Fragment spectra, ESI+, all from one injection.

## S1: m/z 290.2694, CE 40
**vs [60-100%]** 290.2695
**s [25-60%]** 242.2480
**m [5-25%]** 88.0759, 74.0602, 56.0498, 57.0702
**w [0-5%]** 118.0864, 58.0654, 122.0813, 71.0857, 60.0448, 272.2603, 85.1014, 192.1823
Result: Peaks explained: 242.2480 C15H32NO+, 88.0759 C4H10NO+. C16H36NO3+; most likely C16H35NO3 as [M+H]+. No structure assigned. Retention 19.3 min.
Possible structures for C16H35NO3 [M+H]+ (probability): N,N-bis(2-hydroxyethyl)dodecan-1-amine oxide, CCCCCCCCCCCC[N+]([O-])(CCO)CCO 49%; none of these 51%

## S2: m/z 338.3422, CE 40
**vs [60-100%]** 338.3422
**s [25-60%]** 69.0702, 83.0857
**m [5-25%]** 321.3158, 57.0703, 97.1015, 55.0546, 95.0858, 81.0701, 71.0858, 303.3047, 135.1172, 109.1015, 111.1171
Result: Fragment formulas: 83.0857 C6H11+, 69.0702 C5H9+. Composition C22H44NO+; not identified further. Class: Fatty Acyls. Retention 19.2 min.

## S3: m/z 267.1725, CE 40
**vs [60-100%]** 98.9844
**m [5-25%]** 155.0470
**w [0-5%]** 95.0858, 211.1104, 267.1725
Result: Fragment formulas: 155.0470 C4H12O4P+, 98.9844 H4O4P+. C12H27O4P, seen as [M+H]+; assigned to Tributyl phosphate, CCCCOP(=O)(OCCCC)OCCCC. Class: Organic phosphoric acids and derivatives. Retention 20.7 min.
Possible structures for C12H27O4P [M+H]+ (probability): Tributyl phosphate, CCCCOP(=O)(OCCCC)OCCCC 91%; none of these 9%

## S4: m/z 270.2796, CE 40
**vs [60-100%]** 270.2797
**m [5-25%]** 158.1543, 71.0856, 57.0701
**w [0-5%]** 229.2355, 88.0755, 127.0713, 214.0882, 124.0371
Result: Main product ions: 158.1543 C9H20NO+, 71.0856 C5H11+, 57.0701 C4H9+. C17H36NO+; most likely C17H35NO as [M+H]+. No structure assigned. Retention 19.3 min.
Possible structures for C17H35NO [M+H]+ (probability): N,N-bis(2-ethylhexyl)formamide, CCCCC(CC)CN(C=O)CC(CC)CCCC 28%; N,N-dioctylformamide, CCCCCCCCN(C=O)CCCCCCCC 6%; N-octylnonanamide, CCCCCCCCNC(=O)CCCCCCCC 4%; none of these 62%

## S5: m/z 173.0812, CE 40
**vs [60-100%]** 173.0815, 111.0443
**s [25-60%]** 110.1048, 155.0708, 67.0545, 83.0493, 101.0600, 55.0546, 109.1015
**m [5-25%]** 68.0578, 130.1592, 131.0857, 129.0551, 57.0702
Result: Fragment formulas: 155.0708 C8H11O3+, 111.0443 C6H7O2+. Composition C8H13O4+; not identified further. May be an in-source fragment. Retention 19.3 min.

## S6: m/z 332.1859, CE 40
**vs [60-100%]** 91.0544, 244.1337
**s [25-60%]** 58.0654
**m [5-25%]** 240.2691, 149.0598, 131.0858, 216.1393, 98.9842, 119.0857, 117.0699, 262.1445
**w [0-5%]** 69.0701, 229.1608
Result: Fragments: 244.1337 C15H18NO2+, 91.0544 C7H7+, 58.0654 C3H8N+. Composition C19H26NO4+; not identified further. Retention 20.8 min.

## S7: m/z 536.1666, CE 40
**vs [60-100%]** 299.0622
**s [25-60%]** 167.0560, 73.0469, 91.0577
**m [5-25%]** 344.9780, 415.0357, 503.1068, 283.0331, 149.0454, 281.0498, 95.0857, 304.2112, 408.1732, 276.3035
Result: Not annotated. Retention 20.4 min.

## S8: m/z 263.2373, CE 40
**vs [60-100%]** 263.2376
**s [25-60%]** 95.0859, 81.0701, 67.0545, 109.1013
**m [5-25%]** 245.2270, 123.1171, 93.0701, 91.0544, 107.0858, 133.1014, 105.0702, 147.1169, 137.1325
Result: Fragment formulas: 95.0859 C7H11+, 81.0701 C6H9+. Composition C18H31O+; not identified further. Class: Fatty Acyls. Retention 19.3 min.

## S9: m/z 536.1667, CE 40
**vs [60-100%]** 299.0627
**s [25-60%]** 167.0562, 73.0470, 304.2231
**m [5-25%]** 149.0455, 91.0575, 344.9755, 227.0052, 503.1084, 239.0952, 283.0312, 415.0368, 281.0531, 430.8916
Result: Not annotated. Retention 20.7 min.

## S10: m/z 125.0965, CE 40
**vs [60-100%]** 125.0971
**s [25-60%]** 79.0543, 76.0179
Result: Composition C8H13O+; not identified further. This ion alone may not settle the call. Retention 19.4 min.

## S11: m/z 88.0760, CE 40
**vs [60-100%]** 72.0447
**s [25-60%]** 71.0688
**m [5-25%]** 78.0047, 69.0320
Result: Composition C4H10NO+; not identified further. Retention 20.9 min.
Possible structures for C4H9NO [M+H]+ (probability): Dimethylacetamide, CC(=O)N(C)C 41%; Isobutyramide, CC(C)C(N)=O 17%; Butyramide, CCCC(N)=O 10%; none of these 32%

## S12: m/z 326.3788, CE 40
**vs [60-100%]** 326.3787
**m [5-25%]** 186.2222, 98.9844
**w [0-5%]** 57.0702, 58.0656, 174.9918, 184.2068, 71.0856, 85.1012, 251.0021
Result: Peaks explained: 186.2222 C12H28N+, 58.0656 C3H8N+, 57.0702 C4H9+. [M]+ of C22H48N: Didecyl-dimethylammonium, CCCCCCCCCC[N+](C)(C)CCCCCCCCCC, or an isomer much like it. Class: Organonitrogen compounds. Retention 20.1 min.
Possible structures for C22H48N [M]+ (probability): Didecyl-dimethylammonium, CCCCCCCCCC[N+](C)(C)CCCCCCCCCC 95%; none of these 5%

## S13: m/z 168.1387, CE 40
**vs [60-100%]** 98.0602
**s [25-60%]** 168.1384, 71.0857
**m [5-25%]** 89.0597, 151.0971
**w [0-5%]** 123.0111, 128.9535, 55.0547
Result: Fragment formulas: 98.0602 C5H8NO+, 71.0857 C5H11+. Composition C10H18NO+; not identified further. Retention 19.3 min.
Possible structures (probability): N-(2-methylbutyl)-4-oxopentanamide, CCC(C)CNC(=O)CCC(C)=O as [M+H-H2O]+ 24%; C#CCCC(=O)NCC(C)CC as [M+H]+ (in silico) 4%; none of these 72%

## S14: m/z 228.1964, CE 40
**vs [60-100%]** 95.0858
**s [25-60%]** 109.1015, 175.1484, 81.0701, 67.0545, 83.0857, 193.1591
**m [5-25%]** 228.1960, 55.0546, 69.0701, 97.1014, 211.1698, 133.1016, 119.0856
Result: Peaks explained: 175.1484 C13H19+, 109.1015 C8H13+, 95.0858 C7H11+, 83.0857 C6H11+, 81.0701 C6H9+, 67.0545 C5H7+. Composition C13H26NO2+; not identified further. Class: Fatty Acyls. Retention 19.2 min.

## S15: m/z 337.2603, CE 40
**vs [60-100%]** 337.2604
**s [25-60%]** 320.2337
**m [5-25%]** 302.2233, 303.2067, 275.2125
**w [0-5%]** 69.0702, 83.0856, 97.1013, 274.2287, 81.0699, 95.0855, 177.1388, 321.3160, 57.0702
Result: Peaks explained: 320.2337 C18H30N3O2+, 302.2233 C18H28N3O+. Ion formula probably C18H33N4O2+. Retention 19.4 min.

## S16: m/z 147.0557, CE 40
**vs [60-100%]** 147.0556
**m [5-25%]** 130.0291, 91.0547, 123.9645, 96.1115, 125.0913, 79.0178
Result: Fragments: 91.0547 C7H7+, 79.0178 C5H3O+. C8H7N2O+; most likely C8H6N2O as [M+H]+. No structure assigned. Retention 20.2 min.
Possible structures for C8H6N2O [M+H]+ (probability): 2H-phthalazin-1-one, O=c1[nH]ncc2ccccc12 7%; 4-quinazolinol, Oc1ncnc2ccccc12 7%; 2-benzofuran-1,3-diimine, N=C1OC(=N)c2ccccc21 6%; none of these 80%

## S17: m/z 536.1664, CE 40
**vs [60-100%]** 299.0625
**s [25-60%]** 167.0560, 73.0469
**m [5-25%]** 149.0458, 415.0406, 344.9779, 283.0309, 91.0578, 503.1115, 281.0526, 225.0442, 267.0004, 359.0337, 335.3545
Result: Unknown. Retention 20.0 min.

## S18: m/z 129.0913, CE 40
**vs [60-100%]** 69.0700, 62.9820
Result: Composition C7H13O2+; not identified further. Retention 19.8 min.
Possible structures for C7H12O2 [M+H]+ (probability): (2-methylcyclopropyl)methyl acetate, CC(=O)OCC1CC1C 8%; Prenyl acetate, CC(=O)OCC=C(C)C 6%; none of these 86%

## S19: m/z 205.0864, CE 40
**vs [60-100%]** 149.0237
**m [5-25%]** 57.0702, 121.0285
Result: Main product ions: 149.0237 C8H5O3+, 121.0285 C7H5O2+, 57.0702 C4H9+. Composition C12H13O3+; not identified further. Class: Benzene and substituted derivatives. Retention 19.3 min.

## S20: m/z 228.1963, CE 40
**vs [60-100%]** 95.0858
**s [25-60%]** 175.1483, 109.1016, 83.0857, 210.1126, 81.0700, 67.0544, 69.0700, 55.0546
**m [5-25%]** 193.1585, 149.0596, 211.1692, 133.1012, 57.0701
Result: Peaks explained: 175.1483 C13H19+, 95.0858 C7H11+. Composition C13H26NO2+; not identified further. Retention 20.5 min.

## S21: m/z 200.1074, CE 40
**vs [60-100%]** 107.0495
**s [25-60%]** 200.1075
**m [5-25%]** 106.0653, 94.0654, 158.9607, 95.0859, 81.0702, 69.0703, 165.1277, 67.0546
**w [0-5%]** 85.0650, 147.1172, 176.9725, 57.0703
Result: Fragment formulas: 107.0495 C7H7O+, 106.0653 C7H8N+. Ion formula probably C13H14NO+. Retention 19.5 min.

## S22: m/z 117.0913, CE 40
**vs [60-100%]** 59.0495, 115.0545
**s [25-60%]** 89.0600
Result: Assigned ions: 89.0600 C4H9O2+, 59.0495 C3H7O+. Composition C6H13O2+; not identified further. May be an in-source fragment. Retention 21.0 min.

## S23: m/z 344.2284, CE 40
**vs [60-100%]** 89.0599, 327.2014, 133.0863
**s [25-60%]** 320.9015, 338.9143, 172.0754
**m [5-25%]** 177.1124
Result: Peaks explained: 327.2014 C14H31O8+, 133.0863 C6H13O3+, 89.0599 C4H9O2+. [M+NH4]+ of C14H30O8: heptaethylene glycol, OCCOCCOCCOCCOCCOCCOCCO, or an isomer much like it. Class: Organooxygen compounds. Retention 21.1 min.
Possible structures for C14H30O8 [M+NH4]+ (probability): heptaethylene glycol, OCCOCCOCCOCCOCCOCCOCCO 50%; none of these 50%

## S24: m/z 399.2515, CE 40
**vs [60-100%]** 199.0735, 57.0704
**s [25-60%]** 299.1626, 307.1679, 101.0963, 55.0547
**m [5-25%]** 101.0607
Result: Main product ions: 299.1626 C12H28O6P+, 199.0735 C6H16O5P+, 101.0963 C6H13O+, 57.0704 C4H9+. Formula C18H39O7P, ion [M+H]+. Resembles Tri(butoxyethyl)phosphate (CCCCOCCOP(=O)(OCCOCCCC)OCCOCCCC) but not peak for peak; possibly an isomer. Class: Organic phosphoric acids and derivatives. Retention 19.9 min.

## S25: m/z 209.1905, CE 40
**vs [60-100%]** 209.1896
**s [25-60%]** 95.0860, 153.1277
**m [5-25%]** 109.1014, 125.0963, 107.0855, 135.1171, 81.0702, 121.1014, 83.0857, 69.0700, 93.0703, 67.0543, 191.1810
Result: Fragment formulas: 153.1277 C10H17O+, 125.0963 C8H13O+, 109.1014 C8H13+, 95.0860 C7H11+. Composition C14H25O+; not identified further. Retention 20.8 min.

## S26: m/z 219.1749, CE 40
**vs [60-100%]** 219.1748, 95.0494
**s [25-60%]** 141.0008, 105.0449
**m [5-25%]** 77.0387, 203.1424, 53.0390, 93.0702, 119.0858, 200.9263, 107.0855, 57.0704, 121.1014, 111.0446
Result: Fragment formulas: 119.0858 C9H11+, 107.0855 C8H11+, 95.0494 C6H7O+, 93.0702 C7H9+, 77.0387 C6H5+, 53.0390 C4H5+. Composition C15H23O+; not identified further. Retention 19.4 min.
Possible structures for C15H24O2 [M+H-H2O]+ (probability): 3,5-Di-tert-butyl-4-hydroxybenzyl alcohol, CC(C)(C)c1cc(CO)cc(C(C)(C)C)c1O 30%; none of these 70%

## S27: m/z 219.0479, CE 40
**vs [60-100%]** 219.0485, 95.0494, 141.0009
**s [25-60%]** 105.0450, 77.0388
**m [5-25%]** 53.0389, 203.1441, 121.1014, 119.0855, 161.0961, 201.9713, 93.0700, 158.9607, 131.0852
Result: Fragment formulas: 141.0009 C6H5O2S+, 131.0852 C10H11+, 119.0855 C9H11+, 95.0494 C6H7O+, 77.0388 C6H5+, 53.0389 C4H5+. C12H10O2S, seen as [M+H]+; assigned to Diphenylsulfone, O=S(=O)(c1ccccc1)c1ccccc1. Class: Benzene and substituted derivatives. Retention 19.3 min.
Possible structures for C12H10O2S [M+H]+ (probability): Diphenylsulfone, O=S(=O)(c1ccccc1)c1ccccc1 91%; none of these 9%

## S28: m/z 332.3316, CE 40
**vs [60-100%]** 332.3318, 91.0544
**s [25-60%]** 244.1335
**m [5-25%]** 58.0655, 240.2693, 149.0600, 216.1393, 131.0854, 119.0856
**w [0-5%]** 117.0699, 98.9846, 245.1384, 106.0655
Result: Main product ions: 240.2693 C16H34N+, 131.0854 C10H11+, 91.0544 C7H7+, 58.0655 C3H8N+. [M]+ of C23H42N: Benzyl-dimethyl-tetradecylammonium, CCCCCCCCCCCCCC[N+](C)(C)Cc1ccccc1, or an isomer much like it. Class: Benzene and substituted derivatives. Retention 20.6 min.
Possible structures for C23H42N [M]+ (probability): Benzyl-dimethyl-tetradecylammonium, CCCCCCCCCCCCCC[N+](C)(C)Cc1ccccc1 91%; none of these 9%

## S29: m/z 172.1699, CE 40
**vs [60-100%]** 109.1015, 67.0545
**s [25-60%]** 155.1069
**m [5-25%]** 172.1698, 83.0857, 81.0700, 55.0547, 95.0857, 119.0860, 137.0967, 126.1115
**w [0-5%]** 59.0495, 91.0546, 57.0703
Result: Fragment formulas: 109.1015 C8H13+, 83.0857 C6H11+, 67.0545 C5H7+. Composition C10H22NO+; not identified further. Retention 19.3 min.

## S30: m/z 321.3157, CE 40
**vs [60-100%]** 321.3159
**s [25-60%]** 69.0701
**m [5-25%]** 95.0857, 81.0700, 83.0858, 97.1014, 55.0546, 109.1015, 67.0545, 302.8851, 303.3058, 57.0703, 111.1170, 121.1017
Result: Composition C22H41O+; not identified further. Class: Fatty Acyls. Retention 19.3 min.

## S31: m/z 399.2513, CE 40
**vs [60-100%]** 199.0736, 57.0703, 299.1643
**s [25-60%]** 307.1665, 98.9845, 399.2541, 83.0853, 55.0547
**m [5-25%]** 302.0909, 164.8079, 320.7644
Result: [M+H]+ of C18H39O7P: Tri(butoxyethyl)phosphate, CCCCOCCOP(=O)(OCCOCCCC)OCCOCCCC, or an isomer much like it. Class: Organic phosphoric acids and derivatives. Retention 20.7 min.
Possible structures for C18H39O7P [M+H]+ (probability): Tri(butoxyethyl)phosphate, CCCCOCCOP(=O)(OCCOCCCC)OCCOCCCC 46%; none of these 54%

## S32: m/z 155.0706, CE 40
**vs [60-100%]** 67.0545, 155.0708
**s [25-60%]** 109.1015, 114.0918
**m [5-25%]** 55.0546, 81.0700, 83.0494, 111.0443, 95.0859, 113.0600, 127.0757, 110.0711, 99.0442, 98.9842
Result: Main product ions: 113.0600 C6H9O2+, 111.0443 C6H7O2+, 83.0494 C5H7O+, 81.0700 C6H9+, 67.0545 C5H7+, 55.0546 C4H7+. Composition C8H11O3+; not identified further. May be an in-source fragment. Retention 19.4 min.

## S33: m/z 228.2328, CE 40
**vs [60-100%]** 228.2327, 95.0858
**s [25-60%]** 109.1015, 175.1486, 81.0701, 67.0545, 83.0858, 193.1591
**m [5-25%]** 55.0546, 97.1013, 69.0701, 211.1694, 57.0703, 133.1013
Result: Main product ions: 109.1015 C8H13+, 95.0858 C7H11+, 81.0701 C6H9+, 67.0545 C5H7+. Composition C14H30NO+; not identified further. Retention 19.2 min.

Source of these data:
Instrument: Thermo Q Exactive HF-X Orbitrap
This injection: run type: pooled QC; method: positive ion data-dependent MS/MS; chromatography: HILIC; SeQuant ZIC- pHILIC (150 x 2.1mm,5um); material: Blood (serum)
Study: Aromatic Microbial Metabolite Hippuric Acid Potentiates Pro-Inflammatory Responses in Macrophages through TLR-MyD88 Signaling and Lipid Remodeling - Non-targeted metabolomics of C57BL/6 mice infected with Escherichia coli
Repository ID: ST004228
